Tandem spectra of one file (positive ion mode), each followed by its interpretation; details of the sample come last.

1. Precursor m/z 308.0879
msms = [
    (108.056, 20, "C5H6N3+"),
    (109.040, 6, "C5H5N2O+ (loss of C8H9NO5)"),
    (113.964, 6),
    (120.081, 4, "C8H10N+ (loss of C5H4N2O6)"),
    (154.061, 10, "C6H8N3O2+ (loss of C7H6O4)"),
    (216.077, 4, "C11H10N3O2+ (loss of C2H4O4)"),
    (244.072, 4, "C12H10N3O3+ (loss of CH2O2 + H2O)"),
    (246.087, 15, "C12H12N3O3+ (loss of CH2O3)"),
    (262.082, 22, "C12H12N3O4+ (loss of CH2O2)"),
    (268.056, 10, "C10H10N3O6+ (loss of C3H4)"),
    (272.067, 36, "C13H10N3O4+ (loss of 2 H2O)"),
    (290.077, 100, "C13H12N3O5+ (loss of H2O)"),
    (291.081, 10),
    (308.088, 23, "C13H14N3O6+ precursor")
]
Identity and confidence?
Ion C13H14N3O6+, likely [M+H]+ of C13H13N3O6; structure open. Confidence 0.83. tR 80 s.

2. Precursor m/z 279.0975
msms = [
    (120.081, 5, "C8H10N+ (loss of C5H5NO5)"),
    (132.065, 5, "C5H10NO3+ (loss of C8H5NO2)"),
    (132.081, 26, "C9H10N+ (loss of C4H5NO5)"),
    (146.060, 11, "C9H8NO+ (loss of C4H7NO4)"),
    (148.076, 5, "C9H10NO+ (loss of C4H5NO4)"),
    (158.060, 100, "C10H8NO+ (loss of C3H7NO4)"),
    (159.063, 7),
    (164.071, 94, "C9H10NO2+ (loss of C4H5NO3)"),
    (165.074, 5),
    (175.087, 59, "C10H11N2O+ (loss of C3H4O4)"),
    (176.071, 63, "C10H10NO2+ (loss of C3H5NO3)"),
    (191.118, 5, "C11H15N2O+ (loss of C2O4)"),
    (192.065, 96, "C10H10NO3+ (loss of C3H5NO2)"),
    (192.089, 7),
    (193.069, 6),
    (193.097, 48, "C10H13N2O2+ (loss of C3H2O3)"),
    (206.081, 67, "C11H12NO3+ (loss of C2H3NO2)"),
    (207.085, 5),
    (217.097, 14, "C12H13N2O2+ (loss of CH2O3)"),
    (218.081, 44, "C12H12NO3+ (loss of CH3NO2)"),
    (219.076, 13, "C11H11N2O3+ (loss of C2H4O2)"),
    (220.060, 5, "C11H10NO4+ (loss of C2H5NO)"),
    (234.076, 4, "C12H12NO4+ (loss of CH3NO)"),
    (235.108, 39, "C12H15N2O3+ (loss of CO2)"),
    (237.087, 5, "C11H13N2O4+ (loss of C2H2O)"),
    (261.087, 4, "C13H13N2O4+ (loss of H2O)"),
    (262.071, 17, "C13H12NO5+ (loss of NH3)"),
    (279.097, 5, "C13H15N2O5+ precursor")
]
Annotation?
Ion formula C13H15N2O5+; adduct and structure open. Confidence 1.00. tR 90 s.

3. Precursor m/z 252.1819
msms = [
    (193.133, 61, "C11H17N2O+ (loss of CH5N3)"),
    (194.137, 3),
    (235.155, 16, "C12H19N4O+ (loss of NH3)"),
    (252.182, 100, "C12H22N5O+ precursor")
]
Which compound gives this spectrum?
Ion C12H22N5O+, likely [M+H]+ of C12H21N5O; structure open. Confidence 0.98. tR 112 s.
Ranked candidates for C12H21N5O [M+H]+: Arglecin, CC(C)Cc1ncc(CCCNC(=N)N)[nH]c1=O: 21%; CC(C)C1C(=O)C(CCCNC(=N)N)=NC=C1N: 8%; C=C1NC(CCCN=C(N)N)C(=O)N2CCCC12 (in silico): 3%; not listed: 68%

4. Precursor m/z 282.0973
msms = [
    (136.076, 40, "C8H10NO+ (loss of C5H6O5)"),
    (137.079, 5),
    (138.091, 6, "C8H12NO+ (loss of C5H4O5)"),
    (152.070, 4, "C8H10NO2+ (loss of C5H6O4)"),
    (154.086, 5, "C8H12NO2+ (loss of C5H4O4)"),
    (166.086, 6, "C9H12NO2+ (loss of C4H4O4)"),
    (180.065, 5, "C9H10NO3+ (loss of C4H6O3)"),
    (198.076, 11, "C9H12NO4+ (loss of C4H4O2)"),
    (235.144, 6),
    (236.092, 100, "C12H14NO4+ (loss of CH2O2)"),
    (237.095, 7),
    (240.032, 18),
    (241.036, 6),
    (241.154, 4),
    (263.139, 5),
    (264.088, 4, "C13H14NO5+ (loss of H2O)"),
    (282.097, 49, "C13H16NO6+ precursor")
]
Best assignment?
Ion formula C13H16NO6+; adduct and structure open. Confidence 1.00. tR 119 s.

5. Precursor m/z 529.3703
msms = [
    (100.039, 2, "C4H6NO2+"),
    (116.071, 3, "C5H10NO2+"),
    (128.107, 2, "C7H14NO+"),
    (129.102, 3, "C6H13N2O+"),
    (145.134, 4, "C7H17N2O+"),
    (167.118, 3, "C9H15N2O+"),
    (168.102, 3, "C9H14NO2+"),
    (183.113, 1, "C9H15N2O2+"),
    (185.128, 10, "C9H17N2O2+"),
    (186.112, 1, "C9H16NO3+"),
    (201.123, 4, "C9H17N2O3+"),
    (209.129, 2, "C11H17N2O2+"),
    (213.123, 2, "C10H17N2O3+"),
    (227.139, 25, "C11H19N2O3+"),
    (228.142, 2),
    (229.155, 3, "C11H21N2O3+"),
    (243.134, 4, "C11H19N2O4+"),
    (266.150, 1, "C13H20N3O3+"),
    (267.134, 11, "C13H19N2O4+"),
    (268.078, 1),
    (287.244, 11, "C14H31N4O2+"),
    (288.135, 1, "C15H18N3O3+"),
    (303.239, 16, "C14H31N4O3+"),
    (304.242, 2),
    (329.255, 2, "C16H33N4O3+"),
    (345.249, 15, "C16H33N4O4+ (loss of C9H16N2O2)"),
    (346.253, 2),
    (351.237, 4),
    (369.250, 12, "C18H33N4O4+ (loss of C7H16N2O2)"),
    (370.252, 1),
    (385.244, 11, "C18H33N4O5+ (loss of C7H16N2O)"),
    (411.260, 28, "C20H35N4O5+ (loss of C5H14N2O)"),
    (412.262, 5),
    (427.255, 6, "C20H35N4O6+ (loss of C5H14N2)"),
    (511.360, 3, "C25H47N6O5+ (loss of H2O)"),
    (529.370, 100, "C25H49N6O6+ precursor")
]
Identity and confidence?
Ion C25H49N6O6+, likely [M+H]+ of C25H48N6O6; structure open. Confidence 0.99. tR 119 s.
Ranked candidates for C25H48N6O6 [M+H]+: CC(=O)NCCCCCNC(=O)CCC(=O)NCCCCCNC(=O)CCC(=O)N(O)CCCCCN (in silico): 5%; CC(=O)NCCCCCNC(=O)CCC(=O)N(O)CCCCCNC(=O)CCC(=O)NCCCCCN (in silico): 4%; CC(=O)NCCCCCNC(=O)CCC(=O)NCCCCCNC(=O)CCC(=O)NCCCCCNO: 3%; not listed: 88%

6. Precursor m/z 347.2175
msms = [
    (128.107, 100, "C7H14NO+"),
    (129.110, 5),
    (132.102, 20, "C6H14NO2+"),
    (156.102, 25, "C8H14NO2+ (loss of C8H17NO4)"),
    (174.112, 31, "C8H16NO3+ (loss of C8H15NO3)")
]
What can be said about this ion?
Ion formula C16H31N2O6+; adduct and structure open. Class: Carboxylic acids and derivatives. Confidence 1.00. tR 127 s.
Ranked candidates for C8H15NO3 [2M+H]+: N-acetyl-l-leucine, CC(=O)NC(CC(C)C)C(=O)O: 30%; N-Acetyl-allo-isoleucine, CCC(C)C(NC(C)=O)C(=O)O: 20%; N-acetyl-d-norleucine, CCCCC(NC(C)=O)C(=O)O: 17%; not listed: 33%

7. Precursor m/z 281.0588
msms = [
    (178.032, 10, "C9H8NOS+ (loss of C3H5NO3)"),
    (193.043, 100, "C9H9N2OS+ (loss of C3H4O3)"),
    (194.046, 5),
    (204.011, 4, "C10H6NO2S+ (loss of C2H7NO2)"),
    (221.038, 17, "C10H9N2O2S+ (loss of C2H4O2)"),
    (222.022, 12, "C10H8NO3S+ (loss of C2H5NO)"),
    (235.053, 14, "C11H11N2O2S+ (loss of CH2O2)"),
    (239.048, 77, "C10H11N2O3S+ (loss of C2H2O)"),
    (240.052, 5),
    (281.059, 81, "C12H13N2O4S+ precursor")
]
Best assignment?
Ion C12H13N2O4S+, likely [M+H]+ of C12H12N2O4S; structure open. Class: Carboxylic acids and derivatives. Confidence 1.00. tR 128 s.
Ranked candidates for C12H12N2O4S [M+H]+: CC(=O)NC(Cc1cc(O)c2ncsc2c1)C(=O)O (in silico): 16%; CC(=O)NC(Cc1ccc(O)c2ncsc12)C(=O)O (in silico): 3%; not listed: 81%

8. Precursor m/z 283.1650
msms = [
    (129.066, 5, "C5H9N2O2+ (loss of C9H14O2)"),
    (132.102, 53, "C6H14NO2+ (loss of C8H9NO2)"),
    (141.066, 5, "C6H9N2O2+ (loss of C8H14O2)"),
    (197.128, 100, "C10H17N2O2+ (loss of C4H6O2)"),
    (225.123, 9, "C11H17N2O3+ (loss of C3H6O)"),
    (243.134, 63, "C11H19N2O4+ (loss of C3H4)"),
    (265.154, 9, "C14H21N2O3+ (loss of H2O)"),
    (283.165, 73, "C14H23N2O4+ precursor")
]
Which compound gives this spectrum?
Tentative composition C14H23N2O4+. Confidence 0.80. tR 129 s.

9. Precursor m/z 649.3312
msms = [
    (101.071, 13, "C4H9N2O+"),
    (120.081, 55, "C8H10N+"),
    (143.118, 14, "C7H15N2O+"),
    (165.102, 22, "C9H13N2O+"),
    (171.113, 10, "C8H15N2O2+"),
    (186.087, 26, "C7H12N3O3+"),
    (187.071, 16, "C7H11N2O4+"),
    (204.098, 34, "C7H14N3O4+"),
    (242.150, 8, "C11H20N3O3+"),
    (259.108, 17, "C14H15N2O3+"),
    (276.134, 84, "C14H18N3O3+"),
    (277.137, 9),
    (299.171, 20),
    (316.129, 6, "C16H18N3O4+"),
    (317.182, 5),
    (333.156, 100),
    (334.158, 8),
    (383.207, 6),
    (401.218, 11),
    (418.245, 38),
    (419.247, 4),
    (446.240, 12),
    (539.261, 5, "C27H35N6O6+ (loss of C2H10N2O3)")
]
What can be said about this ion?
Ion C29H45N8O9+, likely [M+H]+ of C29H44N8O9; structure open. Class: Polypeptides. Confidence 0.99. tR 134 s.
Ranked candidates for C29H44N8O9 [M+H]+: CCC(C)C(NC(=O)CNC(=O)C(CCC(N)=O)NC(=O)C(N)Cc1ccccc1)C(=O)NC(CCC(N)=O)C(=O)NCC(=O)O (in silico): 15%; not listed: 85%

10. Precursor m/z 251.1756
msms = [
    (211.144, 63, "C11H19N2O2+ (loss of C3H4)"),
    (251.175, 100, "C14H23N2O2+ precursor")
]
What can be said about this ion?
Ion formula C14H23N2O2+; adduct and structure open. Confidence 0.91. tR 146 s.
Ranked candidates for C14H22N2O2 [M+H]+: 1-pentan-3-yl-3-(pent-4-yn-2-ylamino)pyrrolidine-2,5-dione, C#CCC(C)NC1CC(=O)N(C(CC)CC)C1=O: 14%; 3-butan-2-yl-1-hex-5-yn-3-ylpiperazine-2,5-dione, C#CCC(CC)N1CC(=O)NC(C(C)CC)C1=O: 4%; 1-hex-5-yn-3-yl-3-(2-methylpropyl)piperazine-2,5-dione, C#CCC(CC)N1CC(=O)NC(CC(C)C)C1=O: 3%; not listed: 79%

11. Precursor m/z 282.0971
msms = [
    (198.076, 13, "C9H12NO4+ (loss of C4H4O2)"),
    (236.092, 100, "C12H14NO4+ (loss of CH2O2)"),
    (237.095, 7),
    (264.123, 4),
    (282.097, 48, "C13H16NO6+ precursor")
]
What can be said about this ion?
Ion formula C13H16NO6+; adduct and structure open. Confidence 1.00. tR 150 s.

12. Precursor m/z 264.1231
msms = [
    (103.039, 15, "C4H7O3+ (loss of C10H11NO)"),
    (120.081, 100, "C8H10N+ (loss of C6H8O4)"),
    (148.076, 5, "C9H10NO+ (loss of C5H8O3)"),
    (162.091, 50, "C10H12NO+ (loss of C4H6O3)"),
    (166.086, 13, "C9H12NO2+ (loss of C5H6O2)"),
    (190.086, 6, "C11H12NO2+ (loss of C3H6O2)"),
    (222.112, 16, "C12H16NO3+ (loss of C2H2O)"),
    (264.123, 53, "C14H18NO4+ precursor")
]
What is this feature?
Ion formula C14H18NO4+; adduct and structure open. Possibly formed in the source. Confidence 0.99. tR 152 s.

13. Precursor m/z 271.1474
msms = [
    (112.076, 12, "C6H10NO+ (loss of C7H13NOS)"),
    (113.071, 1, "C5H9N2O+ (loss of C8H14OS)"),
    (116.071, 4, "C5H10NO2+ (loss of C8H13NS)"),
    (120.081, 1, "C8H10N+ (loss of C5H13NO2S)"),
    (140.071, 10, "C7H10NO2+ (loss of C6H13NS)"),
    (141.066, 1, "C6H9N2O2+ (loss of C7H14S)"),
    (229.155, 1),
    (253.137, 11, "C13H21N2OS+ (loss of H2O)"),
    (254.140, 1),
    (271.147, 100, "C13H23N2O2S+ precursor")
]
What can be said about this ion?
Level 4: C13H22N2O2S | [M+H]+. tR 153 s.

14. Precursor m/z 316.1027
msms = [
    (109.028, 6, "C6H5O2+"),
    (112.076, 13, "C6H10NO+"),
    (116.071, 8, "C5H10NO2+"),
    (118.086, 19, "C5H12NO2+ (loss of C8H6O6)"),
    (135.080, 5, "C9H11O+ (loss of C4H7NO7)"),
    (137.023, 12, "C7H5O3+ (loss of C6H13NO5)"),
    (140.071, 25, "C7H10NO2+ (loss of C6H8O6)"),
    (153.018, 9, "C7H5O4+ (loss of C6H13NO4)"),
    (153.091, 15, "C9H13O2+ (loss of C4H5NO6)"),
    (155.034, 8, "C7H7O4+ (loss of C6H11NO4)"),
    (158.118, 14),
    (162.091, 5, "C10H12NO+ (loss of C3H6O7)"),
    (180.102, 10, "C10H14NO2+ (loss of C3H4O6)"),
    (181.013, 5, "C8H5O5+ (loss of C5H13NO3)"),
    (184.060, 17, "C8H10NO4+ (loss of C5H8O4)"),
    (190.086, 9, "C11H12NO2+ (loss of C2H6O6)"),
    (206.081, 22, "C11H12NO3+ (loss of C2H6O5)"),
    (208.097, 39, "C11H14NO3+ (loss of C2H4O5)"),
    (210.112, 19, "C11H16NO3+ (loss of C2H2O5)"),
    (216.066, 5, "C12H10NO3+ (loss of CH8O5)"),
    (224.092, 28, "C11H14NO4+ (loss of C2H4O4)"),
    (226.107, 17, "C11H16NO4+ (loss of C2H2O4)"),
    (234.076, 36, "C12H12NO4+ (loss of CH6O4)"),
    (234.113, 5),
    (248.056, 6, "C12H10NO5+ (loss of CH8O3)"),
    (249.059, 5),
    (252.087, 100, "C12H14NO5+ (loss of CH2O2 + H2O)"),
    (252.123, 30),
    (253.090, 5),
    (270.097, 71, "C12H16NO6+ (loss of CH2O2)"),
    (270.134, 39),
    (271.100, 7),
    (271.165, 5),
    (271.202, 8),
    (280.118, 5),
    (298.092, 5, "C13H16NO7+ (loss of H2O)")
]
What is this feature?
Ion C13H18NO8+, likely [M+H]+ of C13H17NO8; structure open. Class: Carboxylic acids and derivatives. Confidence 0.96. tR 154 s.

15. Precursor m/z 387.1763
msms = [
    (116.071, 11, "C5H10NO2+"),
    (155.034, 8, "C7H7O4+"),
    (173.044, 8, "C7H9O5+"),
    (183.185, 6, "C11H23N2+"),
    (198.076, 10, "C9H12NO4+ (loss of C8H15NO4)"),
    (210.076, 4, "C10H12NO4+ (loss of C7H15NO4)"),
    (211.144, 13, "C11H19N2O2+ (loss of C6H8O6)"),
    (211.181, 9, "C12H23N2O+ (loss of C5H4O7)"),
    (215.139, 16, "C10H19N2O3+ (loss of C7H8O5)"),
    (224.092, 65, "C11H14NO4+ (loss of C6H13NO4)"),
    (225.095, 5),
    (225.123, 4, "C11H17N2O3+ (loss of C6H10O5)"),
    (227.139, 4, "C11H19N2O3+ (loss of C6H8O5)"),
    (228.087, 10, "C10H14NO5+ (loss of C7H13NO3)"),
    (240.123, 5, "C12H18NO4+ (loss of C5H9NO4)"),
    (242.102, 20, "C11H16NO5+ (loss of C6H11NO3)"),
    (243.134, 12, "C11H19N2O4+ (loss of C6H8O4)"),
    (252.087, 38, "C12H14NO5+ (loss of C5H13NO3)"),
    (253.090, 5),
    (254.102, 7, "C12H16NO5+ (loss of C5H11NO3)"),
    (256.081, 9, "C11H14NO6+ (loss of C6H13NO2)"),
    (257.150, 6, "C12H21N2O4+ (loss of C5H6O4)"),
    (270.097, 100, "C12H16NO6+ (loss of C5H11NO2)"),
    (271.100, 8),
    (271.129, 21, "C12H19N2O5+ (loss of C5H8O3)"),
    (272.113, 4, "C12H18NO6+ (loss of C5H9NO2)"),
    (323.160, 22, "C16H23N2O5+ (loss of CH2O2 + H2O)"),
    (341.171, 40, "C16H25N2O6+ (loss of CH2O2)"),
    (369.166, 51, "C17H25N2O7+ (loss of H2O)"),
    (370.170, 5)
]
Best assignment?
Ion C17H27N2O8+, likely [M+H]+ of C17H26N2O8; structure open. Confidence 0.94. tR 154 s.

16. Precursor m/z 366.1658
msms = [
    (120.044, 5, "C7H6NO+"),
    (125.071, 14, "C6H9N2O+"),
    (179.118, 77, "C10H15N2O+ (loss of C7H9NO5)"),
    (180.121, 4),
    (181.134, 7, "C10H17N2O+ (loss of C7H7NO5)"),
    (197.128, 10, "C10H17N2O2+ (loss of C7H7NO4)"),
    (205.097, 5, "C11H13N2O2+ (loss of C6H11NO4)"),
    (207.113, 48, "C11H15N2O2+ (loss of C6H9NO4)"),
    (209.128, 100, "C11H17N2O2+ (loss of C6H7NO4)"),
    (210.132, 6),
    (224.092, 4, "C11H14NO4+ (loss of C6H10N2O2)"),
    (269.059, 9),
    (276.171, 13, "C15H22N3O2+ (loss of C2H2O4)"),
    (279.079, 4),
    (304.166, 23, "C16H22N3O3+ (loss of CH2O3)"),
    (322.176, 64, "C16H24N3O4+ (loss of CO2)"),
    (323.180, 7),
    (366.164, 8, "C17H24N3O6+ precursor")
]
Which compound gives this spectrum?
Ion C17H24N3O6+, likely [M+H]+ of C17H23N3O6; structure open. Class: Carboxylic acids and derivatives. Confidence 0.72. tR 161 s.

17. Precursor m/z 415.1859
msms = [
    (120.081, 78, "C8H10N+"),
    (162.091, 88, "C10H12NO+"),
    (163.095, 5),
    (166.086, 100, "C9H12NO2+"),
    (167.089, 5),
    (190.086, 16, "C11H12NO2+"),
    (208.097, 42, "C11H14NO3+")
]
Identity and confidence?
Ion formula C22H27N2O6+; adduct and structure open. Class: Carboxylic acids and derivatives. Confidence 0.98. tR 163 s.
Ranked candidates for C11H13NO3 [2M+H]+: N-acetylphenylalanine, CC(=O)NC(Cc1ccccc1)C(=O)O: 30%; not listed: 70%

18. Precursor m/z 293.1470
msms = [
    (138.053, 21, "C5H9NNaO2+ (loss of C8H13NO2)"),
    (140.030, 2),
    (180.063, 5, "C7H11NNaO3+ (loss of C6H11NO)"),
    (188.107, 2, "C12H14NO+ (loss of CH8NNaO3)"),
    (196.094, 35, "C8H15NNaO3+ (loss of C5H7NO)"),
    (197.098, 2),
    (226.082, 3),
    (229.118, 2, "C10H17N2O4+ (loss of C3H5Na)"),
    (247.119, 2),
    (252.061, 31),
    (253.064, 2),
    (270.072, 10),
    (276.087, 3),
    (293.147, 100, "C13H22N2NaO4+ precursor")
]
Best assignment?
Ion C13H22N2NaO4+, likely [M+Na]+ of C13H22N2O4; structure open. Class: Carboxylic acids and derivatives. Another ion of the same compound would help confirm this. Confidence 0.93. tR 163 s.

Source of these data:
Species: Actinobacteria bacterium OV450
Instrument: Q Exactive
Study design: Bacterial isolates from Populus trees were each grown in R2A medium, and their culture supernatants were profiled by LC-MS/MS. The study surveys the metabolite output of 153 isolates, with culture medium blanks as controls.
Material: culture supernatant
Extract: methanol-water (1:1)
Method: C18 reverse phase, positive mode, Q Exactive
Medium: R2A
Strain: Actinobacteria bacterium OV450
Data set: Populus trees 153 microbial isolates
Tags: Populus tree, Plant-microbiome
